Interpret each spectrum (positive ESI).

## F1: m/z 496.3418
- weak (≤ 15 %): 496.3384 [C24H51NO7P+ (precursor)] / 185.0753 / 166.0623 [C5H13NO3P+] / 154.1214 [C9H16NO+] / 98.9849 [H4O4P+] / 93.0700 [C7H9+]
- medium (15–50 %): 104.1079 [C5H14NO+] / 86.0969 [C5H12N+]
- strong (> 50 %): 184.0744 / 125.0009 [C2H6O4P+]
What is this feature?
Level 3: LPC 16:0 | C24H50NO7P | [M+H]+. RT 4.4 min.

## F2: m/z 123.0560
- weak (≤ 15 %): 106.0306 [C6H4NO+ (NH3 lost)]
- medium (15–50 %): 96.0439 [C5H6NO+ (HCN lost)] / 78.0341 [C5H4N+ (CH3NO lost)]
- strong (> 50 %): 123.0555 [C6H7N2O+ (precursor)] / 80.0496 [C5H6N+ (HNCO lost)]
Annotation?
Ion formula C6H7N2O+; adduct and structure open. RT 4.4 min.

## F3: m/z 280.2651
- medium (15–50 %): 280.2648 [C18H34NO+ (precursor)] / 263.2393 [C18H31O+ (NH3 lost)] / 119.0861 [C9H11+] / 109.1009 [C8H13+] / 107.0870 [C8H11+] / 93.0710 [C7H9+] / 83.0838 [C6H11+] / 79.0548 [C6H7+]
- strong (> 50 %): 95.0854 [C7H11+] / 81.0697 [C6H9+]
Annotation?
Ion formula C18H34NO+; adduct and structure open. RT 4.5 min.

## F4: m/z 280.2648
- medium (15–50 %): 280.2650 [C18H34NO+ (precursor)] / 245.2292 [C18H29+ (H2O + NH3 lost)] / 109.1021 [C8H13+] / 105.0463 / 93.0711 [C7H9+] / 91.0542 [C7H7+] / 83.0856 [C6H11+] / 79.0547 [C6H7+]
- strong (> 50 %): 95.0858 [C7H11+] / 81.0703 [C6H9+]
What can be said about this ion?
Ion formula C18H34NO+; adduct and structure open. RT 4.6 min.

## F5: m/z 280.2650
- medium (15–50 %): 280.2647 [C18H34NO+ (precursor)] / 263.2386 [C18H31O+ (NH3 lost)] / 133.1020 [C10H13+] / 109.1016 [C8H13+] / 95.0859 [C7H11+] / 93.0706 [C7H9+] / 91.0545 [C7H7+] / 83.0863 [C6H11+] / 79.0558 [C6H7+]
- strong (> 50 %): 81.0699 [C6H9+]
What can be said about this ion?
Ion formula C18H34NO+; adduct and structure open. RT 4.6 min.

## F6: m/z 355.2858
- medium (15–50 %): 263.2379 [C18H31O+ (C3H8O3 lost)] / 123.1177 [C9H15+] / 121.1022 [C9H13+] / 109.1010 [C8H13+] / 107.0873 [C8H11+] / 93.0689 [C7H9+] / 91.0548 [C7H7+] / 79.0549 [C6H7+]
- strong (> 50 %): 95.0859 [C7H11+] / 81.0706 [C6H9+]
What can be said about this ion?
Tentative composition C21H39O4+. RT 4.6 min.

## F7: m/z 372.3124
- medium (15–50 %): 263.2396 [C18H31O+] / 169.0080 / 147.1187 [C11H15+] / 133.1021 [C10H13+] / 109.0996 [C8H13+] / 95.0868 [C7H11+] / 93.0701 [C7H9+] / 91.0536 [C7H7+]
- strong (> 50 %): 81.0704 [C6H9+] / 79.0554 [C6H7+]
Annotation?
Ion formula C21H42NO4+; adduct and structure open. RT 4.7 min.

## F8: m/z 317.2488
- medium (15–50 %): 145.1048 / 130.0806 / 119.0860 [C9H11+] / 115.0536 [C9H7+] / 105.0704 [C8H9+] / 93.0718 [C7H9+] / 81.0710 [C6H9+] / 79.0538 [C6H7+]
- strong (> 50 %): 131.0880 / 91.0543 [C7H7+]
Identity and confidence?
Ion formula C21H33O2+; adduct and structure open. RT 4.7 min.
Structure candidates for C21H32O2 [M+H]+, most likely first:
- CC12C=CC(=O)CC1CCC1C2CCC2(C)C(CCO)CCC12, p=4%
- Norboletone, CCC1(O)CCC2C3CCC4=CC(=O)CCC4C3CCC21CC, p=4%
- Methylstenbolone, CC1=CC2(C)C(CCC3C2CCC2(C)C3CCC2(C)O)CC1=O, p=3%
- COCC1CCC2C3CCC4CC(=O)C=CC4(C)C3CCC12C, p=3%
- none of these, p=86%

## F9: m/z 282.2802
- medium (15–50 %): 163.1493 / 125.0980 [C8H13O+] / 105.0712 [C8H9+] / 91.0574 / 88.0763 [C4H10NO+] / 83.0855 [C6H11+]
- strong (> 50 %): 282.2793 [C18H36NO+ (precursor)] / 97.1012 [C7H13+] / 81.0696 [C6H9+] / 79.0537 [C6H7+]
Annotation?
Ion formula C18H36NO+; adduct and structure open. RT 5.3 min.

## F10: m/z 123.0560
- weak (≤ 15 %): 106.0278 [C6H4NO+ (NH3 lost)] / 96.0423 / 78.0332 [C5H4N+ (CH3NO lost)]
- strong (> 50 %): 123.0564 [C6H7N2O+ (precursor)] / 80.0497 [C5H6N+ (HNCO lost)]
Identity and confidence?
Ion formula C6H7N2O+; adduct and structure open. Class: Pyridines and derivatives. RT 5.3 min.

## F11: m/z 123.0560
- weak (≤ 15 %): 116.9689 / 106.0298 [C6H4NO+ (NH3 lost)] / 83.0605 / 78.0336 [C5H4N+ (CH3NO lost)]
- medium (15–50 %): 96.0444 [C5H6NO+ (HCN lost)]
- strong (> 50 %): 123.0558 [C6H7N2O+ (precursor)] / 80.0491 [C5H6N+ (HNCO lost)]
Annotation?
Ion formula C6H7N2O+; adduct and structure open. RT 5.4 min.

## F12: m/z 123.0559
- weak (≤ 15 %): 96.0464 [C5H6NO+ (HCN lost)] / 81.0535 / 78.0340 [C5H4N+ (CH3NO lost)]
- medium (15–50 %): 80.0505 [C5H6N+ (HNCO lost)]
- strong (> 50 %): 123.0565 [C6H7N2O+ (precursor)]
Which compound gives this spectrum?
[M+H]+ of C6H6N2O: Nicotinamide, NC(=O)c1cccnc1. RT 5.5 min.
Structure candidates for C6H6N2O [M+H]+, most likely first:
- Nicotinamide, NC(=O)c1cccnc1, p=90%
- none of these, p=10%

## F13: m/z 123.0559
- weak (≤ 15 %): 106.0282 [C6H4NO+ (NH3 lost)] / 81.0501 / 78.0329 [C5H4N+ (CH3NO lost)]
- medium (15–50 %): 96.0444 [C5H6NO+ (HCN lost)] / 80.0500 [C5H6N+ (HNCO lost)]
- strong (> 50 %): 123.0558 [C6H7N2O+ (precursor)]
Which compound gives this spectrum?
[M+H]+ of C6H6N2O: Nicotinamide, NC(=O)c1cccnc1. Class: Pyridines and derivatives. RT 5.6 min.
Structure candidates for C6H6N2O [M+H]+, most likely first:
- Nicotinamide, NC(=O)c1cccnc1, p=90%
- none of these, p=10%

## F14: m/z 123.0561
- weak (≤ 15 %): 79.0379 / 78.0343 [C5H4N+ (CH3NO lost)]
- medium (15–50 %): 96.0437 [C5H6NO+ (HCN lost)]
- strong (> 50 %): 123.0554 [C6H7N2O+ (precursor)] / 80.0499 [C5H6N+ (HNCO lost)]
What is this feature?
[M+H]+ of C6H6N2O: Nicotinamide, NC(=O)c1cccnc1. Class: Pyridines and derivatives. RT 6.0 min.
Structure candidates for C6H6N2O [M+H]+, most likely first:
- Nicotinamide, NC(=O)c1cccnc1, p=90%
- none of these, p=10%

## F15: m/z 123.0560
- weak (≤ 15 %): 115.9612 / 106.0308 [C6H4NO+ (NH3 lost)] / 96.0443 [C5H6NO+ (HCN lost)] / 89.1261 / 79.0404 / 78.0351 [C5H4N+ (CH3NO lost)]
- medium (15–50 %): 80.0495 [C5H6N+ (HNCO lost)]
- strong (> 50 %): 123.0557 [C6H7N2O+ (precursor)]
What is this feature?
[M+H]+ of C6H6N2O: Nicotinamide, NC(=O)c1cccnc1. Class: Pyridines and derivatives. RT 6.1 min.
Structure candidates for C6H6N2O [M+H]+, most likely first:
- Nicotinamide, NC(=O)c1cccnc1, p=90%
- none of these, p=10%

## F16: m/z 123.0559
- weak (≤ 15 %): 106.0302 [C6H4NO+ (NH3 lost)] / 81.0519
- medium (15–50 %): 96.0443 [C5H6NO+ (HCN lost)] / 78.0336 [C5H4N+ (CH3NO lost)]
- strong (> 50 %): 123.0560 [C6H7N2O+ (precursor)] / 80.0503 [C5H6N+ (HNCO lost)]
Best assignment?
[M+H]+ of C6H6N2O: Nicotinamide, NC(=O)c1cccnc1. Class: Pyridines and derivatives. RT 6.2 min.
Structure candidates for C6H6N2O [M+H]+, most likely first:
- Nicotinamide, NC(=O)c1cccnc1, p=90%
- none of these, p=10%

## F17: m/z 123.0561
- weak (≤ 15 %): 106.0295 [C6H4NO+ (NH3 lost)] / 101.9455 / 96.0436 [C5H6NO+ (HCN lost)] / 95.0588 [C5H7N2+ (CO lost)] / 81.0574 / 79.0362 / 78.0347 [C5H4N+ (CH3NO lost)]
- medium (15–50 %): 80.0494 [C5H6N+ (HNCO lost)]
- strong (> 50 %): 123.0559 [C6H7N2O+ (precursor)]
Identity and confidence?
[M+H]+ of C6H6N2O: Nicotinamide, NC(=O)c1cccnc1. RT 6.3 min.
Structure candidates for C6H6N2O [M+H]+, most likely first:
- Nicotinamide, NC(=O)c1cccnc1, p=90%
- none of these, p=10%

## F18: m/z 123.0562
- weak (≤ 15 %): 106.0291 [C6H4NO+ (NH3 lost)] / 96.0456 [C5H6NO+ (HCN lost)] / 78.0336 [C5H4N+ (CH3NO lost)]
- strong (> 50 %): 123.0558 [C6H7N2O+ (precursor)] / 80.0502 [C5H6N+ (HNCO lost)]
What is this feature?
[M+H]+ of C6H6N2O: Nicotinamide, NC(=O)c1cccnc1. Class: Pyridines and derivatives. RT 6.5 min.
Structure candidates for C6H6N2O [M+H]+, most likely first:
- Nicotinamide, NC(=O)c1cccnc1, p=90%
- none of these, p=10%

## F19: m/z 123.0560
- weak (≤ 15 %): 96.0434 [C5H6NO+ (HCN lost)] / 83.0586 / 81.0566 / 79.0422
- medium (15–50 %): 78.0343 [C5H4N+ (CH3NO lost)]
- strong (> 50 %): 123.0560 [C6H7N2O+ (precursor)] / 80.0500 [C5H6N+ (HNCO lost)]
Which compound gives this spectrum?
[M+H]+ of C6H6N2O: Nicotinamide, NC(=O)c1cccnc1. Class: Pyridines and derivatives. RT 6.6 min.
Structure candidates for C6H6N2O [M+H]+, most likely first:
- Nicotinamide, NC(=O)c1cccnc1, p=90%
- none of these, p=10%

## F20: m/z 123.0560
- weak (≤ 15 %): 83.0603
- medium (15–50 %): 96.0447 [C5H6NO+ (HCN lost)] / 78.0341 [C5H4N+ (CH3NO lost)]
- strong (> 50 %): 123.0555 [C6H7N2O+ (precursor)] / 80.0496 [C5H6N+ (HNCO lost)]
Identity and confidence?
[M+H]+ of C6H6N2O: Nicotinamide, NC(=O)c1cccnc1. Class: Pyridines and derivatives. RT 6.6 min.
Structure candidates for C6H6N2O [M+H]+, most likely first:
- Nicotinamide, NC(=O)c1cccnc1, p=90%
- none of these, p=10%

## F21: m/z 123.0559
- weak (≤ 15 %): 106.0284 [C6H4NO+ (NH3 lost)] / 105.0459 [C6H5N2+ (H2O lost)] / 96.0457 [C5H6NO+ (HCN lost)] / 81.0520 / 78.0341 [C5H4N+ (CH3NO lost)]
- strong (> 50 %): 123.0556 [C6H7N2O+ (precursor)] / 80.0497 [C5H6N+ (HNCO lost)]
Best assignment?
[M+H]+ of C6H6N2O: Nicotinamide, NC(=O)c1cccnc1. Class: Pyridines and derivatives. RT 6.6 min.
Structure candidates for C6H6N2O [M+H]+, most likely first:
- Nicotinamide, NC(=O)c1cccnc1, p=90%
- none of these, p=10%

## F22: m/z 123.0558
- weak (≤ 15 %): 106.0297 [C6H4NO+ (NH3 lost)] / 83.0610 / 78.0344 [C5H4N+ (CH3NO lost)]
- medium (15–50 %): 96.0438 [C5H6NO+ (HCN lost)]
- strong (> 50 %): 123.0557 [C6H7N2O+ (precursor)] / 80.0500 [C5H6N+ (HNCO lost)]
What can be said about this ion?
[M+H]+ of C6H6N2O: Nicotinamide, NC(=O)c1cccnc1. Class: Pyridines and derivatives. RT 6.7 min.
Structure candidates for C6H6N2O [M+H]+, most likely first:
- Nicotinamide, NC(=O)c1cccnc1, p=90%
- none of these, p=10%

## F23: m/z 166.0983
- weak (≤ 15 %): 166.0996 [C8H12N3O+ (precursor)] / 148.0879 [C8H10N3+ (H2O lost)] / 125.0865 / 119.9709 / 107.0617 [C6H7N2+ (C2H5NO lost)] / 97.0761 [C5H9N2+ (C3H3NO lost)] / 84.0433 [C4H6NO+ (C4H6N2 lost)] / 83.0614 [C4H7N2+ (C4H5NO lost)]
- medium (15–50 %): 103.0542
- strong (> 50 %): 124.0878 [C6H10N3+ (C2H2O lost)]
Best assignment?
Ion C8H12N3O+, likely [M+H]+ of C8H11N3O; structure open. Class: Organonitrogen compounds. RT 6.8 min.
Structure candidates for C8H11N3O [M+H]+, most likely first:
- N-(4,6-dimethylpyrimidin-2-yl)acetamide, CC(=O)Nc1nc(C)cc(C)n1, p=5%
- N-(2,5-dimethylpyrimidin-4-yl)acetamide, CC(=O)Nc1nc(C)ncc1C (in silico), p=5%
- none of these, p=90%

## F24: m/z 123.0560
- weak (≤ 15 %): 105.0444 [C6H5N2+ (H2O lost)] / 97.0487 / 96.0446 [C5H6NO+ (HCN lost)] / 83.0596 / 81.0515 / 78.0334 [C5H4N+ (CH3NO lost)]
- strong (> 50 %): 123.0552 [C6H7N2O+ (precursor)] / 80.0498 [C5H6N+ (HNCO lost)]
Identity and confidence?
[M+H]+ of C6H6N2O: Nicotinamide, NC(=O)c1cccnc1. RT 6.8 min.
Structure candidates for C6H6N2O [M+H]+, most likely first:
- Nicotinamide, NC(=O)c1cccnc1, p=90%
- none of these, p=10%

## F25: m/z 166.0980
- weak (≤ 15 %): 125.1091 / 125.0689 / 108.0797 [C7H10N+ (CH2N2O lost)] / 103.0540 / 94.0655 [C6H8N+ (C2H4N2O lost)] / 93.0679 / 84.0449 [C4H6NO+ (C4H6N2 lost)]
- medium (15–50 %): 120.0813 / 83.0625
- strong (> 50 %): 124.0874 [C6H10N3+ (C2H2O lost)]
What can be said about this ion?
Ion C8H12N3O+, likely [M+H]+ of C8H11N3O; structure open. RT 6.8 min.

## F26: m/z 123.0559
- weak (≤ 15 %): 107.0660 / 78.0337 [C5H4N+ (CH3NO lost)]
- medium (15–50 %): 96.0444 [C5H6NO+ (HCN lost)] / 80.0504 [C5H6N+ (HNCO lost)]
- strong (> 50 %): 123.0560 [C6H7N2O+ (precursor)]
What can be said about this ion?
[M+H]+ of C6H6N2O: Nicotinamide, NC(=O)c1cccnc1. Class: Pyridines and derivatives. RT 6.9 min.
Structure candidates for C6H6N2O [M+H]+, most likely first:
- Nicotinamide, NC(=O)c1cccnc1, p=90%
- none of these, p=10%

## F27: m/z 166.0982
- weak (≤ 15 %): 166.0966 [C8H12N3O+ (precursor)] / 125.0876 / 120.0820 / 84.0443 [C4H6NO+ (C4H6N2 lost)]
- medium (15–50 %): 83.0638
- strong (> 50 %): 124.0875 [C6H10N3+ (C2H2O lost)]
Annotation?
Ion C8H12N3O+, likely [M+H]+ of C8H11N3O; structure open. Class: Organonitrogen compounds. RT 7.3 min.
Structure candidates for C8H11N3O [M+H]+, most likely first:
- N-(4,6-dimethylpyrimidin-2-yl)acetamide, CC(=O)Nc1nc(C)cc(C)n1, p=5%
- N-(2,5-dimethylpyrimidin-4-yl)acetamide, CC(=O)Nc1nc(C)ncc1C (in silico), p=5%
- none of these, p=90%

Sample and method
Organism or sample type: Mus musculus
Instrument: maXis
Preparation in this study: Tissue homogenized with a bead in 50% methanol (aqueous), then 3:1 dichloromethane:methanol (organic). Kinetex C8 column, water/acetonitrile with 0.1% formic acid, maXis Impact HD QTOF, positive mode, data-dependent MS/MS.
Material: footpad tissue
Data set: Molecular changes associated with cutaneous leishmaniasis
Keywords: Leishmania major, cutaneous leishmaniasis, footpads, cell culture, parasite
